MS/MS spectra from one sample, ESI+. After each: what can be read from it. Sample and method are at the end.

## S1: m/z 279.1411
> 70 % | 279.1420 [precursor]
30–70 % | 67.0545 [C5H7+]	81.0699 [C6H9+]	95.0854 [C7H11+]	137.0959 [C9H13O+]	163.1115 [C11H15O+]
10–30 % | 57.0703 [C4H9+]	69.0701 [C5H9+]	71.0857 [C5H11+]	79.0542 [C6H7+]	91.0540 [C7H7+]	93.0698 [C7H9+]	99.0803 [C6H11O+]	105.0697 [C8H9+]	107.0855 [C8H11+]	109.0647 [C7H9O+]	109.1010 [C8H13+]	117.0698 [C9H9+]	119.0854 [C9H11+]	121.1010 [C9H13+]	123.1167 [C9H15+]	131.0854 [C10H11+]	133.1010 [C10H13+]	135.0803 [C9H11O+]	135.1166 [C10H15+]	141.0907 [C8H13O2+]	145.1010 [C11H13+]	147.1166 [C11H15+]	149.0957 [C10H13O+]	151.1115 [C10H15O+]	165.0731 [C10H13S+]	233.1355 [C15H21S+ (loss of CH2O2)]	245.1532 [C16H21O2+ (loss of H2S)]	261.1302 [C16H21OS+ (loss of H2O)]	261.1849
≤ 10 % | 197.0627 [C10H13O2S+ (loss of C6H10)]
-> Level 4: C16H23O2S+. RT 324 s.

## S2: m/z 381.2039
> 70 % | 381.2040 [precursor]
30–70 % | 363.1922 [C22H28NaO3+ (loss of H2O)]
10–30 % | 271.1297 [C15H20NaO3+]
≤ 10 % | 55.0546 [C4H7+]	67.0543 [C5H7+]	71.0494 [C4H7O+]	79.0544 [C6H7+]	81.0699 [C6H9+]	83.0497 [C5H7O+]	93.0697 [C7H9+]	95.0854 [C7H11+]	99.0443 [C5H7O2+]	99.0804 [C6H11O+]	105.0697 [C8H9+]	107.0855 [C8H11+]	109.0651 [C7H9O+]	109.1007 [C8H13+]	111.0804 [C7H11O+]	119.0854 [C9H11+]	121.0643 [C8H9O+]	121.1008 [C9H13+]	125.0958 [C8H13O+]	127.1114 [C8H15O+]	133.1010 [C10H13+]	135.1168 [C10H15+]	137.0963 [C9H13O+]	145.1016 [C11H13+]	147.1164 [C11H15+]	155.1062 [C9H15O2+]	159.1169 [C12H15+]	163.1121 [C11H15O+]	173.1326 [C13H17+]	175.1120 [C12H15O+]	257.1152 [C14H18NaO3+]	285.1462 [C16H22NaO3+ (loss of C6H8O)]	347.6663
-> C22H30NaO4+; most likely C22H30O4 as [M+Na]+. No structure assigned. (p = 0.93). RT 330 s.
Chance of each structure for C22H30O4 [M+Na]+: delta(9)-Tetrahydrocannabinolic acid, CCCCCc1cc2c(c(O)c1C(=O)O)C1C=C(C)CCC1C(C)(C)O2 0.21; 13-epi-13-J4-NeuroP, CCC1C(=O)C=CC1C=CC(O)CC=CCC=CCC=CCCC(=O)O 0.06; Cannabidiolic acid, C=C(C)C1CCC(C)=CC1c1c(O)cc(CCCCC)c(C(=O)O)c1O 0.05; 20-epi-20-A4-NeuroP, CCC(O)C=CC1C=CC(=O)C1CC=CCC=CCC=CCCC(=O)O 0.05; 13-epi-13-A4-NeuroP, CCC1C=CC(=O)C1C=CC(O)CC=CCC=CCC=CCCC(=O)O 0.04; something else 0.59

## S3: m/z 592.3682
> 70 % | 125.0959 [C8H13O+]	189.1117 [C9H17O4+]	227.1276 [C12H19O4+]
30–70 % | 97.1012 [C7H13+]	369.2273 [C20H33O6+]	387.2366 [C20H35O7+]
10–30 % | 55.0547 [C4H7+]	60.0560	67.0544 [C5H7+]	79.0542 [C6H7+]	83.0857 [C6H11+]	107.0853 [C8H11+]	143.1065 [C8H15O2+]	153.0907 [C9H13O2+]	245.1380 [C12H21O5+]	397.2207	415.2323 [C21H35O8+]	539.3196 [C29H47O9+ (loss of 2 H2O + NH3)]
≤ 10 % | 81.0699 [C6H9+]	95.0853 [C7H11+]	105.0699 [C8H9+]	135.0800 [C9H11O+]	137.0949	163.1122 [C11H15O+]	171.1017 [C9H15O3+]	209.2265 [C15H29+]	557.3298 [C29H49O10+ (loss of H2O + NH3)]
-> C29H54NO11+; most likely C29H50O11 as [M+NH4]+. No structure assigned. (p = 0.99). RT 332 s.

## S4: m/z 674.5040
> 70 % | 59.0496 [C3H7O+]
30–70 % | 117.0909 [C6H13O2+]
10–30 % | 175.1327 [C9H19O3+]
≤ 10 % | 57.0340 [C3H5O+]	99.0803	115.0752 [C6H11O2+]	233.1743
-> [M+NH4]+ of C33H68O12: PPG (11), CC(O)COC(C)COC(C)COC(C)COC(C)COC(C)COC(C)COC(C)COC(C)COC(C)COC(C)CO. Class: Organooxygen compounds. (p = 0.94). RT 333 s.
Chance of each structure for C33H68O12 [M+NH4]+: PPG (11), CC(O)COC(C)COC(C)COC(C)COC(C)COC(C)COC(C)COC(C)COC(C)COC(C)COC(C)CO 0.94; something else 0.06

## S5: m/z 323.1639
> 70 % | 176.0830 [C11H12O2+•]
30–70 % | 107.0490 [C7H7O+]	133.0646 [C9H9O+]	151.0752 [C9H11O2+]	177.0908 [C11H13O2+]	323.1636 [precursor]
10–30 % | 147.0802 [C10H11O+]	161.0596 [C10H9O2+]	185.0959 [C13H13O+]	189.0908 [C12H13O2+]	281.1173 [C18H17O3+ (loss of C3H6)]
≤ 10 % | 79.0545	81.0699	91.0539 [C7H7+]	105.0697 [C8H9+]	117.0699 [C9H9+]	121.0647 [C8H9O+]	131.0854 [C10H11+]	135.0802	136.0517	157.0648 [C11H9O+]	157.1012 [C12H13+]	159.0802 [C11H11O+]	171.0803 [C12H11O+]	175.0753 [C11H11O2+]	188.0829	191.1062	201.0906 [C13H13O2+]	202.0987	203.1065 [C13H15O2+]	215.1060 [C14H15O2+]	227.1067 [C15H15O2+ (loss of C6H8O)]	229.1225 [C15H17O2+ (loss of C6H6O)]	230.1297	243.1012 [C15H15O3+ (loss of C6H8)]	269.1171 [C17H17O3+ (loss of C4H6)]
-> Precursor ion composition C21H23O3+; no structure assigned. RT 341 s.

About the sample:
Source given for the study: environmental samples
MS platform: Q Exactive
Method: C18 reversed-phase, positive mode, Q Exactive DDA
Project: Earth Microbiome Project - EMP500 - Metabolomics v2 - Q-Exactive
MassIVE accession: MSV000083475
